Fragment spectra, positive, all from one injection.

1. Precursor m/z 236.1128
strong (>30%): 159.0650 [C7H11O4+ (loss of C2H7NO2)]
medium (5-30%): 142.0495 188.0557 [C7H10NO5+ (loss of C2H8O)] 190.0531
weak (<5%): 117.0546 170.0447
Interpretation: triacetin, CC(=O)OCC(COC(C)=O)OC(C)=O; C9H14O6, [M+NH4]+. No standard was run. Class: Glycerolipids. Retention 59 s.
Structure candidates for C9H14O6 [M+NH4]+, most likely first: 96% triacetin, CC(=O)OCC(COC(C)=O)OC(C)=O; 4% not listed

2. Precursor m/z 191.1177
strong (>30%): 84.0444 [C4H6NO+ (loss of C7H9N)] 91.0541 [C7H7+ (loss of C4H8N2O)] 108.0806 [C7H10N+ (loss of C4H5NO)]
medium (5-30%): 191.1177 [C11H15N2O+ (precursor)]
Interpretation: C11H15N2O+; most likely C11H14N2O as [M+H]+. No structure assigned. Retention 71 s.

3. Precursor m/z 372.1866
strong (>30%): 85.0284 [C4H5O2+] 97.0283 [C5H5O2+] 115.0388 [C5H7O3+] 127.0387 [C6H7O3+] 133.0493 [C5H9O4+] 145.0493 [C6H9O4+]
medium (5-30%): 99.0440 [C5H7O2+] 109.0284 [C6H5O2+] 157.0858 [C8H13O3+] 163.0598 [C6H11O5+] 223.0604 223.1174 [C9H19O6+ (loss of C5H11NO4)] 241.0698 [C11H13O6+ (loss of C3H17NO4)] 259.0806 [C11H15O7+ (loss of C3H15NO3)] 295.1011 [C11H19O9+ (loss of C3H11NO)]
weak (<5%): 81.0335 87.0440 89.1072 91.0390 [C3H7O3+] 103.0389 193.0490 199.0598
Interpretation: C14H30NO10+; most likely C14H26O10 as [M+NH4]+. No structure assigned. Class: Organooxygen compounds. Retention 33 s.
Structure candidates for C14H26O10 [M+NH4]+, most likely first: 17% CCCOC1OC(COC2OCC(O)C(O)C2O)C(O)C(O)C1O; 4% CC(C)OC1OC(COC2OCC(O)C(O)C2O)C(O)C(O)C1O; 3% CC(C)OC1OC(COC2OCC(O)(CO)C2O)C(O)C(O)C1O; 76% not listed

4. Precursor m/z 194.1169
strong (>30%): 135.0438 [C8H7O2+ (loss of C3H9N)] 194.1170 [C11H16NO2+ (precursor)]
medium (5-30%): 107.0490 [C7H7O+ (loss of C4H9NO)] 176.1181
Interpretation: The ion is C11H16NO2+. Retention 75 s.

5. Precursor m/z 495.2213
strong (>30%): 241.0943 [C12H14N2NaO2+] 259.1049 [C12H16N2NaO3+]
medium (5-30%): 152.0317 [C5H7NNaO3+] 214.0841 [C11H13NNaO2+]
weak (<5%): 242.0786
Interpretation: The ion is C24H32N4NaO6+. Retention 66 s.

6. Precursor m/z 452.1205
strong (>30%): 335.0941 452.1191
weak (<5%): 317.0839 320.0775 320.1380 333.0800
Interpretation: Not annotated. Retention 65 s.

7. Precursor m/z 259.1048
strong (>30%): 152.0315 [C5H7NNaO3+ (loss of C7H9N)] 241.0943 [C12H14N2NaO2+ (loss of H2O)] 259.1046 [C12H16N2NaO3+ (precursor)]
medium (5-30%): 214.0834 [C11H13NNaO2+ (loss of CH3NO)] 242.0779 [C12H13NNaO3+ (loss of NH3)]
Interpretation: C12H16N2NaO3+; most likely C12H16N2O3 as [M+Na]+. No structure assigned. Class: Carboxylic acids and derivatives. Retention 79 s.
Structure candidates for C12H16N2O3 [M+Na]+, most likely first: 13% 2-amino-5-(benzylamino)-5-oxopentanoic acid, NC(CCC(=O)NCc1ccccc1)C(=O)O (in silico); 12% 2-amino-5-(4-methylanilino)-5-oxopentanoic acid, Cc1ccc(NC(=O)CCC(N)C(=O)O)cc1; 75% not listed

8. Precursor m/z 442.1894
strong (>30%): 131.0700 [C6H11O3+]
medium (5-30%): 85.0284 [C4H5O2+] 97.0283 [C5H5O2+] 113.0595 [C6H9O2+] 127.0387 [C6H7O3+] 145.0494 [C6H9O4+] 293.1222 [C12H21O8+ (loss of C5H11NO4)]
weak (<5%): 95.0490 115.0388 [C5H7O3+] 133.0494 163.0601
Interpretation: C17H32NO12+; most likely C17H28O12 as [M+NH4]+. No structure assigned. Retention 33 s.

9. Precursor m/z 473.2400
strong (>30%): 91.0541 [C7H7+] 108.0806 [C7H10N+] 220.0966 [C12H14NO3+] 237.1230 [C12H17N2O3+]
medium (5-30%): 84.0444 [C4H6NO+] 130.0500 [C5H8NO3+] 191.1169 [C11H15N2O+]
Interpretation: The ion is C24H33N4O6+. Retention 68 s.

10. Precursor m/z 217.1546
strong (>30%): 84.0444 [C4H6NO+ (loss of C6H15NO2)] 88.1120 [C5H14N+ (loss of C5H7NO3)] 130.0497 [C5H8NO3+ (loss of C5H13N)] 200.1278 [C10H18NO3+ (loss of NH3)]
medium (5-30%): 171.1490 [C9H19N2O+ (loss of CH2O2)] 217.1546 [C10H21N2O3+ (precursor)]
Interpretation: C10H21N2O3+; most likely C10H20N2O3 as [M+H]+. No structure assigned. Class: Carboxylic acids and derivatives. Retention 87 s.
Structure candidates for C10H20N2O3 [M+H]+, most likely first: 17% 2-amino-5-oxo-5-(pentylamino)pentanoic acid, CCCCCNC(=O)CCC(N)C(=O)O; 8% CC(C)CCNC(=O)CCC(N)C(=O)O (in silico); 5% 2-amino-5-(2-methylbutylamino)-5-oxopentanoic acid, CCC(C)CNC(=O)CCC(N)C(=O)O (in silico); 70% not listed

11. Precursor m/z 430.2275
strong (>30%): 85.0284 [C4H5O2+] 97.0283 [C5H5O2+] 115.0388 [C5H7O3+] 127.0387 [C6H7O3+] 133.0493 [C5H9O4+] 145.0493 [C6H9O4+] 163.0599 [C6H11O5+] 169.0856 [C9H13O3+] 253.1276 [C10H21O7+ (loss of C7H15NO4)]
medium (5-30%): 91.0388 [C3H7O3+] 101.0596 [C5H9O2+] 109.0281 [C6H5O2+] 120.0805 166.0862 [C9H12NO2+] 187.0962 [C9H15O4+] 205.1065 [C9H17O5+] 223.0591 [C11H11O5+] 223.1176 [C9H19O6+] 241.0704 259.0806 295.1016
weak (<5%): 87.0441 99.0441 [C5H7O2+] 127.0748 143.0699 [C7H11O3+] 154.0862 [C8H12NO2+] 217.1073 277.0909
Interpretation: C17H36NO11+; most likely C17H32O11 as [M+NH4]+. No structure assigned. Class: Fatty Acyls. Retention 31 s.

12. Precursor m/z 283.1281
strong (>30%): 137.0595 [C8H9O2+ (loss of C5H10N2O3)]
medium (5-30%): 84.0444 [C4H6NO+ (loss of C9H13NO4)] 130.0497 [C5H8NO3+ (loss of C8H11NO2)] 147.0761 [C5H11N2O3+ (loss of C8H8O2)]
Interpretation: C13H19N2O5+; most likely C13H18N2O5 as [M+H]+. No structure assigned. Class: Carboxylic acids and derivatives. Retention 30 s.
Structure candidates for C13H18N2O5 [M+H]+, most likely first: 13% COc1cc(CNC(CCC(N)=O)C(=O)O)ccc1O; 6% COc1cc(CNC(=O)CCC(N)C(=O)O)ccc1O (in silico); 81% not listed

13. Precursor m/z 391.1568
strong (>30%): 391.1569 [C15H28NaO10+ (precursor)]
medium (5-30%): 107.0490 [C7H7O+] 108.0524 149.0229 [C8H5O3+]
weak (<5%): 128.9237 158.8667 167.0336 [C8H7O4+] 259.1125 353.0250 373.8966 378.8907
Interpretation: C15H28NaO10+; most likely C15H28O10 as [M+Na]+. No structure assigned. Another ion of the same compound would help confirm this. Retention 86 s.

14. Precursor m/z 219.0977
strong (>30%): 84.0444 [C4H6NO+ (loss of C4H9NO4)] 90.0548 [C3H8NO2+ (loss of C5H7NO3)] 130.0497 [C5H8NO3+ (loss of C3H7NO2)] 156.0653 [C7H10NO3+ (loss of CH5NO2)] 202.0706 [C8H12NO5+ (loss of NH3)]
medium (5-30%): 90.0910 128.0705 [C6H10NO2+ (loss of C2H5NO3)] 219.0972 [C8H15N2O5+ (precursor)]
weak (<5%): 84.0808 128.1066 130.0859 172.9536 201.1225
Interpretation: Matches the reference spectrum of Gamma-Glutamylalanine. Formula C8H14N2O5, ion [M+H]+, structure CC(NC(=O)CCC(N)C(=O)O)C(=O)O. Class: Organic acids and derivatives / Carboxylic acids and derivatives. Retention 31 s.

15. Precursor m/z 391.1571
strong (>30%): 391.1573 [C15H28NaO10+ (precursor)]
medium (5-30%): 149.0233 [C8H5O3+] 335.0945 [C11H20NaO10+ (loss of C4H8)]
weak (<5%): 84.8941 125.8439 167.0345 [C8H7O4+] 173.2185 182.1148 210.9095 233.0375
Interpretation: C15H28NaO10+; most likely C15H28O10 as [M+Na]+. No structure assigned. Another ion of the same compound would help confirm this. Retention 65 s.

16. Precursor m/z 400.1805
strong (>30%): 85.0284 [C4H5O2+] 89.0596 [C4H9O2+] 97.0283 [C5H5O2+] 115.0388 [C5H7O3+] 127.0387 [C6H7O3+] 133.0493 [C5H9O4+] 145.0493 [C6H9O4+] 167.0700 [C9H11O3+] 197.0804 [C10H13O4+]
medium (5-30%): 99.0440 [C5H7O2+] 109.0282 [C6H5O2+] 155.0700 [C8H11O3+] 163.0599 [C6H11O5+] 185.0806 [C9H13O4+] 215.0908 [C10H15O5+ (loss of C5H15NO6)] 223.0596 233.1017 [C10H17O6+ (loss of C5H13NO5)] 241.0701 259.0805 295.1019 [C11H19O9+ (loss of C4H11NO2)]
weak (<5%): 81.0336 87.0440 91.0389 150.0756 [C5H12NO4+]
Interpretation: C15H30NO11+; most likely C15H26O11 as [M+NH4]+. No structure assigned. Retention 32 s.

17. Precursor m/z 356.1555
strong (>30%): 85.0284 [C4H5O2+] 109.0283 [C6H5O2+] 127.0388 [C6H7O3+] 187.0598 [C8H11O5+ (loss of C5H15NO5)] 205.0704 [C8H13O6+ (loss of C5H13NO4)]
medium (5-30%): 81.0335 [C5H5O+] 87.0077 [C3H3O3+] 97.0285 [C5H5O2+] 99.0441 [C5H7O2+] 105.0180 [C3H5O4+] 145.0491 [C6H9O4+] 169.0492 [C8H9O4+ (loss of C5H17NO6)] 231.0492 303.1064 [C13H19O8+ (loss of 2 H2O + NH3)]
weak (<5%): 103.0390
Interpretation: C13H26NO10+; most likely C13H22O10 as [M+NH4]+. No structure assigned. Retention 58 s.

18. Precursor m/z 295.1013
strong (>30%): 85.0284 [C4H5O2+] 97.0283 [C5H5O2+ (loss of C6H14O7)] 115.0388 [C5H7O3+ (loss of C6H12O6)] 133.0493 [C5H9O4+ (loss of C6H10O5)]
medium (5-30%): 87.0441 [C4H7O2+] 88.0756 109.0282 [C6H5O2+ (loss of C5H14O7)] 120.0807 127.0388 [C6H7O3+ (loss of C5H12O6)] 145.0492 [C6H9O4+ (loss of C5H10O5)]
weak (<5%): 81.0335 91.0389 99.0440 103.0389 [C4H7O3+ (loss of C7H12O6)] 241.0711 250.1283
Interpretation: The ion is C11H19O9+. Retention 31 s.
Structure candidates for C11H20O10 [M+H-H2O]+, most likely first: 15% Vicianose, OC1COC(OCC2OC(O)C(O)C(O)C2O)C(O)C1O; 3% O=CC(O)C(O)C(O)COC1OC(CO)C(O)C(O)C1O; 82% not listed

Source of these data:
Source: Cucumis melo
Instrument: Q Exactive
Treatment: Bacillus velezensis FZB42
Material: root, start section
Time: 5 days
Genotype: FZB42 bmyA fen double mutant
Project: bacterized roots
